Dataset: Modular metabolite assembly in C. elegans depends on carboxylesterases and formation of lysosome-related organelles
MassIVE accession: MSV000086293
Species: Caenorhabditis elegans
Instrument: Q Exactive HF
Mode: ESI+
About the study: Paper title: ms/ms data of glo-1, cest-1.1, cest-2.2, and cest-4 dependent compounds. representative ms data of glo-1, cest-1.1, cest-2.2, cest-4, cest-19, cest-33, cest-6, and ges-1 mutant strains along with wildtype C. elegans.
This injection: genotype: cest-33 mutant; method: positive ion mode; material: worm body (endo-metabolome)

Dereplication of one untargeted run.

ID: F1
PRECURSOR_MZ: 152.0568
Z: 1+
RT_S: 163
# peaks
97.0354 [68]; 109.0469 [116]; 110.0309 [571]
110.0673 [63]; 124.0488 [250]; 124.0738 [83]
128.0436 [196]; 134.0451 [58] C5H4N5+; 135.0291 [1159] C5H3N4O+
152.0567 [10000] precursor
Assignment: guanine, C5H5N5O, [M+H]+, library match (level 2). SMILES Nc1nc(=O)c2[nH]cnc2[nH]1 Regioisomers cannot be ruled out by MS2. (Imidazopyrimidines)

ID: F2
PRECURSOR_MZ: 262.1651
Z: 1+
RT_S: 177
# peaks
59.0495 [704] C3H7O+; 60.0811 [887] C3H10N+; 85.0272 [10000] C4H5O2+
145.0495 [1622] C6H9O4+; 262.1649 [6680] precursor
Assignment: [M+H]+ of CAR 5:0;O, C12H23NO5 (rule-based lipid annotation).

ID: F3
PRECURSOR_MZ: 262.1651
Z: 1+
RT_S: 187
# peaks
60.0811 [901] C3H10N+; 85.0272 [10000] C4H5O2+; 101.0546 [974]
103.0337 [1565]; 159.0653 [539]; 203.0914 [1433]
262.1650 [5474] precursor
Assignment: acylcarnitine; CAR 5:0;O; C12H23NO5; [M+H]+.

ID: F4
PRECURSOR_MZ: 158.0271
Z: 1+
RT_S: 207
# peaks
53.0390 [10000] C4H5+; 54.9473 [541]; 55.0182 [506] C3H3O+
70.9420 [1063]; 77.0386 [567] C6H5+; 81.0329 [952] C5H5O+
88.9504 [607]; 95.0457 [7095]; 105.0401 [2783]
111.9642 [2039]; 129.9780 [569]; 141.0005 [6523] C6H5O2S+
Assignment: The ion is C6H8NO2S+. Likely class: Benzene and substituted derivatives.

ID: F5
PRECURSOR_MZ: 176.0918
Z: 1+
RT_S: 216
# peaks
56.0499 [854] C3H6N+; 60.0447 [844] C2H6NO+; 74.0602 [10000] C3H8NO+
84.0432 [554] C4H6NO+; 98.0558 [1224]; 102.0498 [1382]
116.0672 [5146]; 134.0802 [8340] C5H12NO3+; 144.0656 [734]
158.0812 [1622]
Assignment: Ion C7H14NO4+, likely [M+H]+ of C7H13NO4; structure open. Likely class: Carboxylic acids and derivatives.

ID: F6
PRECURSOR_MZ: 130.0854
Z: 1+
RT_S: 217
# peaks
70.0653 [10000] C4H8N+; 71.0493 [6938] C4H7O+; 71.9294 [436]
78.9971 [626]; 84.0432 [2211] C4H6NO+; 84.0796 [712] C5H10N+
88.0738 [2377]; 88.9506 [2158]; 89.9373 [479]
97.0034 [2690]; 98.0557 [478]; 107.9457 [527]
112.0715 [530]; 120.0210 [602]; 125.9592 [414]
130.0854 [1725] precursor
Assignment: The ion is C6H12NO2+.
Chance of each structure for C6H11NO2 [M+H]+: 4-Acetamidobutanal, CC(=O)NCCCC=O, p=0.10 | 1-(2-hydroxypyrrolidin-1-yl)ethanone, CC(=O)N1CCCC1O, p=0.06 | (2,4-dimethyl-5H-1,3-oxazol-4-yl)methanol, CC1=NC(C)(CO)CO1, p=0.05 | not listed, p=0.79

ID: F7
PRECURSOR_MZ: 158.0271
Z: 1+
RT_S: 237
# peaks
51.0234 [401] C4H3+; 53.0390 [10000] C4H5+; 54.9473 [492]
55.0182 [505] C3H3O+; 70.9420 [885]; 77.0386 [431] C6H5+
81.0329 [1066] C5H5O+; 88.9504 [519]; 95.0457 [6904]
105.0401 [2688]; 111.9642 [1705]; 112.0716 [798]
129.9780 [444]; 141.0005 [6406] C6H5O2S+
Assignment: The ion is C6H8NO2S+. Likely class: Benzene and substituted derivatives.

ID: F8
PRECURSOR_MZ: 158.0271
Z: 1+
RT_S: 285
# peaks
53.0390 [10000] C4H5+; 54.9473 [438]; 55.0182 [494] C3H3O+
70.9420 [922]; 77.0386 [504] C6H5+; 81.0329 [910] C5H5O+
88.9504 [578]; 95.0457 [7139]; 102.0861 [408]
105.0401 [2808]; 111.9642 [1727]; 129.9780 [578]
141.0005 [6484] C6H5O2S+
Assignment: The ion is C6H8NO2S+. Likely class: Benzene and substituted derivatives.

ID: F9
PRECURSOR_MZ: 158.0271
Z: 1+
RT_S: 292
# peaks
53.0390 [10000] C4H5+; 54.9473 [417]; 55.0182 [514] C3H3O+
70.9420 [851]; 77.0387 [634] C6H5+; 81.0329 [1125] C5H5O+
88.9504 [613]; 95.0457 [7651]; 102.0861 [420]
105.0402 [2947]; 111.9643 [1688]; 129.9780 [486]
141.0005 [6953] C6H5O2S+
Assignment: The ion is C6H8NO2S+. Likely class: Benzene and substituted derivatives.

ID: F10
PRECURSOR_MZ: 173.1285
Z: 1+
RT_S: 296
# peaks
72.0445 [610] C3H6NO+; 72.0809 [2656] C4H10N+; 113.1032 [457]
114.0880 [10000]; 131.1170 [5039] C6H15N2O+; 173.1285 [1332] precursor
Assignment: [M+H]+, C8H16N2O2, CC(=O)NCCCCNC(C)=O, N-(4-acetamidobutyl)acetamide [level 2]. Class: Carboxylic acids and derivatives.

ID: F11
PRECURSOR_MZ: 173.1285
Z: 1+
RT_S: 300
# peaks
72.0445 [665] C3H6NO+; 72.0809 [2549] C4H10N+; 113.1031 [417]
114.0881 [10000]; 131.1170 [4778] C6H15N2O+; 173.1285 [1284] precursor
Assignment: Level 2: N-(4-acetamidobutyl)acetamide | C8H16N2O2 | [M+H]+ | CC(=O)NCCCCNC(C)=O

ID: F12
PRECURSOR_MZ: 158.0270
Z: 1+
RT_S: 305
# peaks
53.0390 [10000] C4H5+; 54.9473 [471]; 55.0182 [510] C3H3O+
70.9419 [985]; 77.0386 [692] C6H5+; 81.0329 [1040] C5H5O+
88.9504 [459]; 95.0457 [7627]; 102.0861 [410]
105.0401 [2649]; 111.9642 [1909]; 129.9780 [547]
141.0005 [6904] C6H5O2S+; 158.0270 [2971] precursor
Assignment: The ion is C6H8NO2S+. Likely class: Benzene and substituted derivatives.

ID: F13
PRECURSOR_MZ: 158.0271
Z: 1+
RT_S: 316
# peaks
51.0234 [489] C4H3+; 53.0390 [10000] C4H5+; 54.9473 [412]
55.0182 [530] C3H3O+; 70.9419 [812]; 77.0386 [615] C6H5+
81.0329 [928] C5H5O+; 88.9504 [469]; 95.0457 [7100]
105.0401 [2756]; 111.9642 [1716]; 129.9779 [460]
141.0005 [6504] C6H5O2S+
Assignment: The ion is C6H8NO2S+. Likely class: Benzene and substituted derivatives.

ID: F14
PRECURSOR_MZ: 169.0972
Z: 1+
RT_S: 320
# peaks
70.0653 [10000] C4H8N+; 72.0445 [600] C3H6NO+; 95.0569 [634]
98.0557 [1315]; 112.0828 [1982]; 137.0710 [886]
141.1023 [503] C7H13N2O+; 169.0972 [7314] precursor
Assignment: The ion is C8H13N2O2+. May be an in-source fragment.

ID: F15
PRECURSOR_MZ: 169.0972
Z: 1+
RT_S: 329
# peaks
70.0653 [8687] C4H8N+; 72.0445 [831] C3H6NO+; 98.0557 [1261]
141.1022 [688] C7H13N2O+; 169.0972 [10000] precursor
Assignment: The ion is C8H13N2O2+. May be an in-source fragment.

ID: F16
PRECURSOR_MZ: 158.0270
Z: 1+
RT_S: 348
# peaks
53.0390 [10000] C4H5+; 54.9473 [434]; 55.0182 [452] C3H3O+
70.9419 [947]; 77.0386 [713] C6H5+; 81.0329 [1138] C5H5O+
88.9504 [486]; 95.0456 [7700]; 102.0861 [434]
105.0401 [2739]; 111.9642 [1644]; 141.0005 [6724] C6H5O2S+
Assignment: The ion is C6H8NO2S+.

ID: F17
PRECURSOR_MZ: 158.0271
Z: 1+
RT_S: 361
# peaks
53.0390 [10000] C4H5+; 54.9473 [414]; 55.0182 [509] C3H3O+
70.9419 [963]; 77.0386 [603] C6H5+; 81.0329 [1021] C5H5O+
88.9504 [500]; 95.0456 [7686]; 105.0401 [2971]
111.9642 [1521]; 129.9780 [496]; 141.0005 [6831] C6H5O2S+
Assignment: The ion is C6H8NO2S+.

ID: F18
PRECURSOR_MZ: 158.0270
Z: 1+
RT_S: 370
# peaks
53.0390 [10000] C4H5+; 54.9473 [427]; 55.0182 [488] C3H3O+
70.9419 [844]; 77.0386 [657] C6H5+; 81.0329 [1063] C5H5O+
88.9504 [495]; 95.0457 [7192]; 105.0401 [2544]
111.9642 [1425]; 129.9780 [425]; 141.0005 [6294] C6H5O2S+
Assignment: The ion is C6H8NO2S+. Likely class: Benzene and substituted derivatives.

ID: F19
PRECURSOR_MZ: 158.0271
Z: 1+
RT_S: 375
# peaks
53.0390 [10000] C4H5+; 55.0182 [404] C3H3O+; 70.0653 [405] C4H8N+
70.9419 [883]; 77.0386 [609] C6H5+; 81.0329 [959] C5H5O+
88.9504 [474]; 95.0457 [7554]; 105.0401 [2776]
111.9642 [1554]; 112.0716 [429]; 129.9780 [436]
141.0005 [6802] C6H5O2S+
Assignment: The ion is C6H8NO2S+.

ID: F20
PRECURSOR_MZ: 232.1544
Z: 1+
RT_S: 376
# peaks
60.0811 [819] C3H10N+; 85.0272 [10000] C4H5O2+; 173.0809 [1576]
232.1543 [3328] precursor
Assignment: The ion is C11H22NO4+. Likely class: Fatty Acyls.

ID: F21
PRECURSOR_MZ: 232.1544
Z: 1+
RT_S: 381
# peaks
60.0811 [750] C3H10N+; 85.0271 [10000] C4H5O2+; 173.0808 [1370]
232.1543 [3000] precursor
Assignment: CAR 4:0, C11H21NO4, [M+H]+; acylcarnitine by its class-specific fragments.

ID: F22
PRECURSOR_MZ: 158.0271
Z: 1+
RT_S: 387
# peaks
53.0390 [10000] C4H5+; 55.0182 [510] C3H3O+; 70.0653 [840] C4H8N+
70.9419 [756]; 77.0386 [645] C6H5+; 81.0329 [1235] C5H5O+
88.9504 [420]; 95.0456 [7637]; 102.0861 [420]
105.0401 [2922]; 111.9642 [1407]; 112.0716 [642]
129.9779 [522]; 130.0642 [2249]; 141.0004 [7031] C6H5O2S+
Assignment: The ion is C6H8NO2S+. Likely class: Benzene and substituted derivatives.

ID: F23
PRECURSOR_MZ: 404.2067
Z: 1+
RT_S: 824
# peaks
69.0337 [1544] C4H5O+; 83.0485 [508] C5H7O+; 85.0272 [466] C4H5O2+
86.0952 [850] C5H12N+; 93.0665 [1377]; 105.0653 [10000] C3H9N2O2+
119.0466 [502]; 121.0622 [4065] C6H7N3+•; 129.0527 [715]
147.0652 [617] C7H7N4+; 184.0734 [1782] C10H8N4+•
Assignment: Level 4: C23H26N5O2+.

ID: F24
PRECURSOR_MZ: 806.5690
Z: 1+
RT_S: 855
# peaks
60.0811 [494] C3H10N+; 86.0952 [2527] C5H12N+; 124.9981 [1371] C2H6O4P+
184.0733 [10000]
Assignment: phosphatidylcholine; PC 38:6; C46H80NO8P; [M+H]+.

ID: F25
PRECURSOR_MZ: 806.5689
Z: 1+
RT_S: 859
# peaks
60.0811 [484] C3H10N+; 86.0952 [2382] C5H12N+; 124.9981 [1484] C2H6O4P+
184.0734 [10000]
Assignment: Level 3: PC 38:6 | C46H80NO8P | [M+H]+. Only the total of carbons and double bonds is known.

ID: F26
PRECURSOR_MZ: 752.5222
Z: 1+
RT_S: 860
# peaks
57.0703 [3262] C4H9+; 67.0545 [3794] C5H7+; 71.0857 [2175] C5H11+
79.0543 [2656] C6H7+; 81.0693 [3525] C6H9+; 83.0850 [1768] C6H11+
86.0952 [3247] C5H12N+; 91.0516 [3887]; 93.0665 [2329]
95.0821 [4304]; 105.0653 [1927]; 109.0972 [1866]
117.0665 [1774]; 119.0830 [1608]; 131.0847 [2087] C10H11+
184.0734 [9731]; 327.2895 [10000] C23H37N+•; 611.5033 [9688]
Assignment: The ion is C42H75NO8P+. Likely class: Glycerophospholipids.

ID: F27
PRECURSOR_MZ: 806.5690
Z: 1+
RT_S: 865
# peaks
60.0811 [515] C3H10N+; 86.0952 [2434] C5H12N+; 124.9981 [1537] C2H6O4P+
184.0734 [10000]
Assignment: [M+H]+ of PC 38:6, C46H80NO8P (rule-based lipid annotation).

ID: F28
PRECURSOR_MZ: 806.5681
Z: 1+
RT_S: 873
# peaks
60.0811 [493] C3H10N+; 86.0952 [2429] C5H12N+; 124.9981 [1483] C2H6O4P+
184.0733 [10000]
Assignment: Lipid: PC 38:6 (C46H80NO8P, [M+H]+).

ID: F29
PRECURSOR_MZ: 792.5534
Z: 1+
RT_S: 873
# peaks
60.0811 [466] C3H10N+; 86.0952 [2378] C5H12N+; 124.9980 [1443] C2H6O4P+
184.0733 [10000]
Assignment: The ion is best explained as C45H79NO8P+.
